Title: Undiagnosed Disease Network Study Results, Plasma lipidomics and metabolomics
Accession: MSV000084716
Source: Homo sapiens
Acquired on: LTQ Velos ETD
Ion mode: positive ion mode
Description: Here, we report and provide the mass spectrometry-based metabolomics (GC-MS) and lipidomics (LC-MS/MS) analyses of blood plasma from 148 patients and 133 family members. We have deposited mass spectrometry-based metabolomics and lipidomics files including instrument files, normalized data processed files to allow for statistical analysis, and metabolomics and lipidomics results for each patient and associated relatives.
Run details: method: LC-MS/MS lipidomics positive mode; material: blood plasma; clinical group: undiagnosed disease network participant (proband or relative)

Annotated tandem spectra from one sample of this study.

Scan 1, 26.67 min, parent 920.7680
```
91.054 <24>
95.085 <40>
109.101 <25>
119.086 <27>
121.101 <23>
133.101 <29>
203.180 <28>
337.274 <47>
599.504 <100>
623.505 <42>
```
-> [M+NH4]+ of TG 56:8, C59H98O6 (rule-based lipid annotation).
Peak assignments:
  91.054 = C7H7+
  95.085 = C7H11+
  109.101 = C8H13+
  119.086 = C9H11+
  121.101 = C9H13+
  133.101 = C10H13+
  203.180 = C15H23+
  337.274 = C21H37O3+
  599.504 = C39H67O4+
  623.505 = C41H67O4+

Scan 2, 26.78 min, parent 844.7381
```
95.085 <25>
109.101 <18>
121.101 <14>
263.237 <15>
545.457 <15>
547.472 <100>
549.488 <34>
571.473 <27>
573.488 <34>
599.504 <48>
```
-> triacylglycerol; TG 50:4; C53H94O6; [M+NH4]+.
Peak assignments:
  95.085 = C7H11+
  109.101 = C8H13+
  121.101 = C9H13+
  263.237 = C18H31O+
  545.457 = C35H61O4+
  547.472 = C35H63O4+
  549.488 = C35H65O4+
  571.473 = C37H63O4+
  573.488 = C37H65O4+
  599.504 = C39H67O4+

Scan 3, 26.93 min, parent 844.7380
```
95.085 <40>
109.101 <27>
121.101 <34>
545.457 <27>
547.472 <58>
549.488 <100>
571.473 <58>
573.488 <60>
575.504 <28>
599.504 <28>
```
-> Level 3: TG 50:4 | C53H94O6 | [M+NH4]+.
Peak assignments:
  95.085 = C7H11+
  109.101 = C8H13+
  121.101 = C9H13+
  545.457 = C35H61O4+
  547.472 = C35H63O4+
  549.488 = C35H65O4+
  571.473 = C37H63O4+
  573.488 = C37H65O4+
  575.504 = C37H67O4+
  599.504 = C39H67O4+

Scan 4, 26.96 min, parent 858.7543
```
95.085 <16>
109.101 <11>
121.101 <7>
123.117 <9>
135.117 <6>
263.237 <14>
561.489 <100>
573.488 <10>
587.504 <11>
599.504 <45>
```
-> Level 3: TG 51:4 | C54H96O6 | [M+NH4]+.
Peak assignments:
  95.085 = C7H11+
  109.101 = C8H13+
  121.101 = C9H13+
  123.117 = C9H15+
  135.117 = C10H15+
  263.237 = C18H31O+
  561.489 = C36H65O4+
  573.488 = C37H65O4+
  587.504 = C38H67O4+
  599.504 = C39H67O4+

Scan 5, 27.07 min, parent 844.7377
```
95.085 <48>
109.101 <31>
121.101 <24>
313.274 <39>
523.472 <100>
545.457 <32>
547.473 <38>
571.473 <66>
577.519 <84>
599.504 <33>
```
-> [M+NH4]+ of TG 50:4, C53H94O6 (rule-based lipid annotation).
Peak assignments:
  95.085 = C7H11+
  109.101 = C8H13+
  121.101 = C9H13+
  313.274 = C19H37O3+
  523.472 = C33H63O4+
  545.457 = C35H61O4+
  547.473 = C35H63O4+
  571.473 = C37H63O4+
  577.519 = C37H69O4+
  599.504 = C39H67O4+

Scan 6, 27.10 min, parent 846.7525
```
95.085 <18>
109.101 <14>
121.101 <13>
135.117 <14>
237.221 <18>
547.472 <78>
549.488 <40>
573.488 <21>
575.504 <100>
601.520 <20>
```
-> [M+NH4]+ of TG 50:3, C53H96O6 (rule-based lipid annotation).
Peak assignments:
  95.085 = C7H11+
  109.101 = C8H13+
  121.101 = C9H13+
  135.117 = C10H15+
  237.221 = C16H29O+
  547.472 = C35H63O4+
  549.488 = C35H65O4+
  573.488 = C37H65O4+
  575.504 = C37H67O4+
  601.520 = C39H69O4+

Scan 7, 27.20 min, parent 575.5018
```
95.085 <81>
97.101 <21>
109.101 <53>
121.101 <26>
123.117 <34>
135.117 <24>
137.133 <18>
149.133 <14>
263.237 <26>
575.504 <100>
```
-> Ion formula C37H67O4+; adduct and structure open. Class: Glycerolipids.
Peak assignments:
  95.085 = C7H11+
  97.101 = C7H13+
  109.101 = C8H13+
  121.101 = C9H13+
  123.117 = C9H15+
  135.117 = C10H15+
  137.133 = C10H17+
  149.133 = C11H17+
  263.237 = C18H31O+
  575.504 = C37H67O4+ (precursor)

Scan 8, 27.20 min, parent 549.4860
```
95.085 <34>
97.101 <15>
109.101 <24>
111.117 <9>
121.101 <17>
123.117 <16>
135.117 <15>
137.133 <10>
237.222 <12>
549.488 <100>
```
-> Ion C35H65O4+, likely [M+H-H2O]+ of C35H66O5; structure open.
Peak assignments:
  95.085 = C7H11+
  97.101 = C7H13+
  109.101 = C8H13+
  111.117 = C8H15+
  121.101 = C9H13+
  123.117 = C9H15+
  135.117 = C10H15+
  137.133 = C10H17+
  237.222 = C16H29O+
  549.488 = C35H65O4+ (precursor)

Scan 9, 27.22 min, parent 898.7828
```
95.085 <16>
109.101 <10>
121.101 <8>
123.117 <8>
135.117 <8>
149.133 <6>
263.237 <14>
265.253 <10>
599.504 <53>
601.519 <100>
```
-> [M+NH4]+ of TG 54:5, C57H100O6 (rule-based lipid annotation).
Peak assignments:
  95.085 = C7H11+
  109.101 = C8H13+
  121.101 = C9H13+
  123.117 = C9H15+
  135.117 = C10H15+
  149.133 = C11H17+
  263.237 = C18H31O+
  265.253 = C18H33O+
  599.504 = C39H67O4+
  601.519 = C39H69O4+

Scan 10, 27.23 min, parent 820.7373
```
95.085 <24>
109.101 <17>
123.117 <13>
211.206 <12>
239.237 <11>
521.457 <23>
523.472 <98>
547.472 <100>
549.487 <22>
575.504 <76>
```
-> triacylglycerol; TG 48:2; C51H94O6; [M+NH4]+.
Peak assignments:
  95.085 = C7H11+
  109.101 = C8H13+
  123.117 = C9H15+
  211.206 = C14H27O+
  239.237 = C16H31O+
  521.457 = C33H61O4+
  523.472 = C33H63O4+
  547.472 = C35H63O4+
  549.487 = C35H65O4+
  575.504 = C37H67O4+

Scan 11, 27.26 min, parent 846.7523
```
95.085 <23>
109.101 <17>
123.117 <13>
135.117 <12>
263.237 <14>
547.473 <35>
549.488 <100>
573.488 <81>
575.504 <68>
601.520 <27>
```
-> Lipid: TG 50:3 (C53H96O6, [M+NH4]+).
Peak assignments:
  95.085 = C7H11+
  109.101 = C8H13+
  123.117 = C9H15+
  135.117 = C10H15+
  263.237 = C18H31O+
  547.473 = C35H63O4+
  549.488 = C35H65O4+
  573.488 = C37H65O4+
  575.504 = C37H67O4+
  601.520 = C39H69O4+

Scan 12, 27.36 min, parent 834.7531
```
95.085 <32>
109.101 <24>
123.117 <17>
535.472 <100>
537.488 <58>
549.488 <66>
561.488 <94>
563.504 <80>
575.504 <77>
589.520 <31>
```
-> triacylglycerol; TG 49:2; C52H96O6; [M+NH4]+.
Peak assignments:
  95.085 = C7H11+
  109.101 = C8H13+
  123.117 = C9H15+
  535.472 = C34H63O4+
  537.488 = C34H65O4+
  549.488 = C35H65O4+
  561.488 = C36H65O4+
  563.504 = C36H67O4+
  575.504 = C37H67O4+
  589.520 = C38H69O4+

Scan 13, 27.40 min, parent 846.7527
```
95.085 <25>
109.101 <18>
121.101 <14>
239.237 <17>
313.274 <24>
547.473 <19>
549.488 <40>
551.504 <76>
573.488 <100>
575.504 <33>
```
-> triacylglycerol; TG 50:3; C53H96O6; [M+NH4]+.
Peak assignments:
  95.085 = C7H11+
  109.101 = C8H13+
  121.101 = C9H13+
  239.237 = C16H31O+
  313.274 = C19H37O3+
  547.473 = C35H63O4+
  549.488 = C35H65O4+
  551.504 = C35H67O4+
  573.488 = C37H65O4+
  575.504 = C37H67O4+

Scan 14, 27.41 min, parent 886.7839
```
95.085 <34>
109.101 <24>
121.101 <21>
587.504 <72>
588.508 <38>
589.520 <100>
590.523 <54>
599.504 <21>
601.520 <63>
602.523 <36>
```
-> Lipid: TG 53:4 (C56H100O6, [M+NH4]+).
Peak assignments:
  95.085 = C7H11+
  109.101 = C8H13+
  121.101 = C9H13+
  587.504 = C38H67O4+
  589.520 = C38H69O4+
  599.504 = C39H67O4+
  601.520 = C39H69O4+

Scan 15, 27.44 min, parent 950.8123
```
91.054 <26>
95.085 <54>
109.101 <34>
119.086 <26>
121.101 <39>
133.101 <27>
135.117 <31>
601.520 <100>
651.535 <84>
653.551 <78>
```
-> Lipid: TG 58:7 (C61H104O6, [M+NH4]+).
Peak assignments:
  91.054 = C7H7+
  95.085 = C7H11+
  109.101 = C8H13+
  119.086 = C9H11+
  121.101 = C9H13+
  133.101 = C10H13+
  135.117 = C10H15+
  601.520 = C39H69O4+
  651.535 = C43H71O4+
  653.551 = C43H73O4+

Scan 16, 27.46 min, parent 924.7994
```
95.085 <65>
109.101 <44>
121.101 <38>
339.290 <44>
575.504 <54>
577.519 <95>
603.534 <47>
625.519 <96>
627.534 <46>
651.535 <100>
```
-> triacylglycerol; TG 56:6; C59H102O6; [M+NH4]+.
Peak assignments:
  95.085 = C7H11+
  109.101 = C8H13+
  121.101 = C9H13+
  339.290 = C21H39O3+
  575.504 = C37H67O4+
  577.519 = C37H69O4+
  603.534 = C39H71O4+
  625.519 = C41H69O4+
  627.534 = C41H71O4+
  651.535 = C43H71O4+

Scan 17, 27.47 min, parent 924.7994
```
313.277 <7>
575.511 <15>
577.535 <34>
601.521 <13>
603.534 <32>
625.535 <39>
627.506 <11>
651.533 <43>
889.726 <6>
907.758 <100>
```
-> triacylglycerol; TG 56:6; C59H102O6; [M+NH4]+.
Peak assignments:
  577.535 = C41H69O+
  601.521 = C39H69O4+
  603.534 = C39H71O4+

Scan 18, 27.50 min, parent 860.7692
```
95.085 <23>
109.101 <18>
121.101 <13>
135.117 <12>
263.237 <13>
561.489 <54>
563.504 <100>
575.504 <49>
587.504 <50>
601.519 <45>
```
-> triacylglycerol; TG 51:3; C54H98O6; [M+NH4]+.
Peak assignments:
  95.085 = C7H11+
  109.101 = C8H13+
  121.101 = C9H13+
  135.117 = C10H15+
  263.237 = C18H31O+
  561.489 = C36H65O4+
  563.504 = C36H67O4+
  575.504 = C37H67O4+
  587.504 = C38H67O4+
  601.519 = C39H69O4+

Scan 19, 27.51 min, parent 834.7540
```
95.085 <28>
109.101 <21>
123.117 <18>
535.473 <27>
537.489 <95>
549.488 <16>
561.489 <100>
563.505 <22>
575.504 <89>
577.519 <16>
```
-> Level 3: TG 49:2 | C52H96O6 | [M+NH4]+. Sum composition; the individual chains are not resolved.
Peak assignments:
  95.085 = C7H11+
  109.101 = C8H13+
  123.117 = C9H15+
  535.473 = C34H63O4+
  537.489 = C34H65O4+
  549.488 = C35H65O4+
  561.489 = C36H65O4+
  563.505 = C36H67O4+
  575.504 = C37H67O4+
  577.519 = C37H69O4+

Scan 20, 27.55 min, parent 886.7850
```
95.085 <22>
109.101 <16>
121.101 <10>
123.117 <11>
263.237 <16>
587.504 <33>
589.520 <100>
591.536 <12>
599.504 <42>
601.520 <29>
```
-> Level 3: TG 53:4 | C56H100O6 | [M+NH4]+. Sum composition; the individual chains are not resolved.
Peak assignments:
  95.085 = C7H11+
  109.101 = C8H13+
  121.101 = C9H13+
  123.117 = C9H15+
  263.237 = C18H31O+
  587.504 = C38H67O4+
  589.520 = C38H69O4+
  591.536 = C38H71O4+
  599.504 = C39H67O4+
  601.520 = C39H69O4+

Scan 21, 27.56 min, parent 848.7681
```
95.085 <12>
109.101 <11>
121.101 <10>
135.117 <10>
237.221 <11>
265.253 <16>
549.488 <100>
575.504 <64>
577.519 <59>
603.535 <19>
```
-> Level 3: TG 50:2 | C53H98O6 | [M+NH4]+.
Peak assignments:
  95.085 = C7H11+
  109.101 = C8H13+
  121.101 = C9H13+
  135.117 = C10H15+
  237.221 = C16H29O+
  265.253 = C18H33O+
  549.488 = C35H65O4+
  575.504 = C37H67O4+
  577.519 = C37H69O4+
  603.535 = C39H71O4+

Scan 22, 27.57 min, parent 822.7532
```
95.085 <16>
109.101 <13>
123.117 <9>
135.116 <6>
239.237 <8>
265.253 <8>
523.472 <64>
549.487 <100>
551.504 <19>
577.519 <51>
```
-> Lipid: TG 48:1 (C51H96O6, [M+NH4]+).
Peak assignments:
  95.085 = C7H11+
  109.101 = C8H13+
  123.117 = C9H15+
  135.116 = C10H15+
  239.237 = C16H31O+
  265.253 = C18H33O+
  523.472 = C33H63O4+
  549.487 = C35H65O4+
  551.504 = C35H67O4+
  577.519 = C37H69O4+

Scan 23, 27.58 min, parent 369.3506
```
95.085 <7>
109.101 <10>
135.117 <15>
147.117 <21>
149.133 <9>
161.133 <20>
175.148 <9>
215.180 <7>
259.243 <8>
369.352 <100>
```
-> Ion formula C27H45+; adduct and structure open.
Peak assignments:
  95.085 = C7H11+
  109.101 = C8H13+
  135.117 = C10H15+
  147.117 = C11H15+
  149.133 = C11H17+
  161.133 = C12H17+
  175.148 = C13H19+
  215.180 = C16H23+
  259.243 = C19H31+
  369.352 = C27H45+ (precursor)

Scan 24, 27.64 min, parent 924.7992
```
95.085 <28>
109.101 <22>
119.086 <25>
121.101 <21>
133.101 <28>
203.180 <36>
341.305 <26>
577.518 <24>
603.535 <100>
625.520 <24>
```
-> Lipid: TG 56:6 (C59H102O6, [M+NH4]+).
Peak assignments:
  95.085 = C7H11+
  109.101 = C8H13+
  119.086 = C9H11+
  121.101 = C9H13+
  133.101 = C10H13+
  203.180 = C15H23+
  341.305 = C21H41O3+
  577.518 = C37H69O4+
  603.535 = C39H71O4+
  625.520 = C41H69O4+

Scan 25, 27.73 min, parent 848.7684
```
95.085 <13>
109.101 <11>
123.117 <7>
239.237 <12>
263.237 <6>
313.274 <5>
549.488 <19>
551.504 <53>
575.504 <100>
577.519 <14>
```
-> Lipid: TG 50:2 (C53H98O6, [M+NH4]+).
Peak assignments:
  95.085 = C7H11+
  109.101 = C8H13+
  123.117 = C9H15+
  239.237 = C16H31O+
  263.237 = C18H31O+
  313.274 = C19H37O3+
  549.488 = C35H65O4+
  551.504 = C35H67O4+
  575.504 = C37H67O4+
  577.519 = C37H69O4+

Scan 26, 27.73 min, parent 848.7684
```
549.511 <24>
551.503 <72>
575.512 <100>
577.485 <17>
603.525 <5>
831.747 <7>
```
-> Ion formula C53H102NO6+; adduct and structure open. Class: Glycerolipids.
Peak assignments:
  551.503 = C35H67O4+
  577.485 = C36H65O5+
  831.747 = C53H99O6+ loss of NH3

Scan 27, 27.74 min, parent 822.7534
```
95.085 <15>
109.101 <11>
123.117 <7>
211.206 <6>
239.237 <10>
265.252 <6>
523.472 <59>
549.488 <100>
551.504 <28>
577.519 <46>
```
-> Level 3: TG 48:1 | C51H96O6 | [M+NH4]+.
Peak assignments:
  95.085 = C7H11+
  109.101 = C8H13+
  123.117 = C9H15+
  211.206 = C14H27O+
  239.237 = C16H31O+
  265.252 = C18H33O+
  523.472 = C33H63O4+
  549.488 = C35H65O4+
  551.504 = C35H67O4+
  577.519 = C37H69O4+

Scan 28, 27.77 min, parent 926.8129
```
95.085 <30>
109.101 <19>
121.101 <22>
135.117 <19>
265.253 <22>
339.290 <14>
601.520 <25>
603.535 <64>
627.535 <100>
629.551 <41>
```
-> Level 3: TG 56:5 | C59H104O6 | [M+NH4]+.
Peak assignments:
  95.085 = C7H11+
  109.101 = C8H13+
  121.101 = C9H13+
  135.117 = C10H15+
  265.253 = C18H33O+
  339.290 = C21H39O3+
  601.520 = C39H69O4+
  603.535 = C39H71O4+
  627.535 = C41H71O4+
  629.551 = C41H73O4+

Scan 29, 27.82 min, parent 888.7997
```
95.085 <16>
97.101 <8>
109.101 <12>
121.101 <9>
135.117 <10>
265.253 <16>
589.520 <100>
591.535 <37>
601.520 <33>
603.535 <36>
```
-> triacylglycerol; TG 53:3; C56H102O6; [M+NH4]+.
Peak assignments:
  95.085 = C7H11+
  97.101 = C7H13+
  109.101 = C8H13+
  121.101 = C9H13+
  135.117 = C10H15+
  265.253 = C18H33O+
  589.520 = C38H69O4+
  591.535 = C38H71O4+
  601.520 = C39H69O4+
  603.535 = C39H71O4+

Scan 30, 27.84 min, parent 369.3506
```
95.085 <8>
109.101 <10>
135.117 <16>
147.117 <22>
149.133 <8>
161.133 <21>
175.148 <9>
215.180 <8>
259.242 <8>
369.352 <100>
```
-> Ion formula C27H45+; adduct and structure open.
Peak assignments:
  95.085 = C7H11+
  109.101 = C8H13+
  135.117 = C10H15+
  147.117 = C11H15+
  149.133 = C11H17+
  161.133 = C12H17+
  175.148 = C13H19+
  215.180 = C16H23+
  259.242 = C19H31+
  369.352 = C27H45+ (precursor)

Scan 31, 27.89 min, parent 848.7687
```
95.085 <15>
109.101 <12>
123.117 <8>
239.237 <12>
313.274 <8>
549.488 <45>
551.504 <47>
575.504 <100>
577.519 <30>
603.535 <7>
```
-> triacylglycerol; TG 50:2; C53H98O6; [M+NH4]+.
Peak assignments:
  95.085 = C7H11+
  109.101 = C8H13+
  123.117 = C9H15+
  239.237 = C16H31O+
  313.274 = C19H37O3+
  549.488 = C35H65O4+
  551.504 = C35H67O4+
  575.504 = C37H67O4+
  577.519 = C37H69O4+
  603.535 = C39H71O4+

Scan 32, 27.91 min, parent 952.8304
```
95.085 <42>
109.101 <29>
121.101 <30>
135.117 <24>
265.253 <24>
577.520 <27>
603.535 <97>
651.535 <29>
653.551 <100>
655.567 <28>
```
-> Level 3: TG 58:6 | C61H106O6 | [M+NH4]+.
Peak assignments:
  95.085 = C7H11+
  109.101 = C8H13+
  121.101 = C9H13+
  135.117 = C10H15+
  265.253 = C18H33O+
  577.520 = C37H69O4+
  603.535 = C39H71O4+
  651.535 = C43H71O4+
  653.551 = C43H73O4+
  655.567 = C43H75O4+

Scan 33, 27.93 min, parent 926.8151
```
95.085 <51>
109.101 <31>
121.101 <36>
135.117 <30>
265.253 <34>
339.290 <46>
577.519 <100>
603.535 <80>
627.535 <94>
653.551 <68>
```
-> [M+NH4]+ of TG 56:5, C59H104O6 (rule-based lipid annotation).
Peak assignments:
  95.085 = C7H11+
  109.101 = C8H13+
  121.101 = C9H13+
  135.117 = C10H15+
  265.253 = C18H33O+
  339.290 = C21H39O3+
  577.519 = C37H69O4+
  603.535 = C39H71O4+
  627.535 = C41H71O4+
  653.551 = C43H73O4+

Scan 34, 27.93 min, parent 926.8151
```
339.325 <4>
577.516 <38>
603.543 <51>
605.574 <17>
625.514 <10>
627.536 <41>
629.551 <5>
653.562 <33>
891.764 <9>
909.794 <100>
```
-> Ion formula C59H108NO6+; adduct and structure open.
Peak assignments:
  627.536 = C41H71O4+
  629.551 = C41H73O4+
  909.794 = C59H105O6+ loss of NH3

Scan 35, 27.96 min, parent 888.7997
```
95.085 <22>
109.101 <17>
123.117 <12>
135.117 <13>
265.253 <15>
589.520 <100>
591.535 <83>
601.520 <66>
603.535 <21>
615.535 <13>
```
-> Level 3: TG 53:3 | C56H102O6 | [M+NH4]+.
Peak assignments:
  95.085 = C7H11+
  109.101 = C8H13+
  123.117 = C9H15+
  135.117 = C10H15+
  265.253 = C18H33O+
  589.520 = C38H69O4+
  591.535 = C38H71O4+
  601.520 = C39H69O4+
  603.535 = C39H71O4+
  615.535 = C40H71O4+

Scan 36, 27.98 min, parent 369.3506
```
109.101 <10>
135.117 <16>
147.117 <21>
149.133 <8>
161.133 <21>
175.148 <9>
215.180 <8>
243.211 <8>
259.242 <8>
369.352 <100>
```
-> Ion formula C27H45+; adduct and structure open.
Peak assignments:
  109.101 = C8H13+
  135.117 = C10H15+
  147.117 = C11H15+
  149.133 = C11H17+
  161.133 = C12H17+
  175.148 = C13H19+
  215.180 = C16H23+
  243.211 = C18H27+
  259.242 = C19H31+
  369.352 = C27H45+ (precursor)

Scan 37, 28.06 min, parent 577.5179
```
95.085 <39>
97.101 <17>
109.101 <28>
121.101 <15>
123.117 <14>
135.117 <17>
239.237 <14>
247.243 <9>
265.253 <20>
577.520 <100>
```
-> Ion formula C37H69O4+; adduct and structure open.
Peak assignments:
  95.085 = C7H11+
  97.101 = C7H13+
  109.101 = C8H13+
  121.101 = C9H13+
  123.117 = C9H15+
  135.117 = C10H15+
  239.237 = C16H31O+
  247.243 = C18H31+
  265.253 = C18H33O+
  577.520 = C37H69O4+ (precursor)

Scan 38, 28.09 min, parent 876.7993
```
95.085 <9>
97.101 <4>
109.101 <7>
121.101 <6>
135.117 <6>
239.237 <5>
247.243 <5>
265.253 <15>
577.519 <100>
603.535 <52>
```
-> triacylglycerol; TG 52:2; C55H102O6; [M+NH4]+.
Peak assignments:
  95.085 = C7H11+
  109.101 = C8H13+
  121.101 = C9H13+
  135.117 = C10H15+
  239.237 = C16H31O+
  247.243 = C18H31+
  265.253 = C18H33O+
  577.519 = C37H69O4+
  603.535 = C39H71O4+
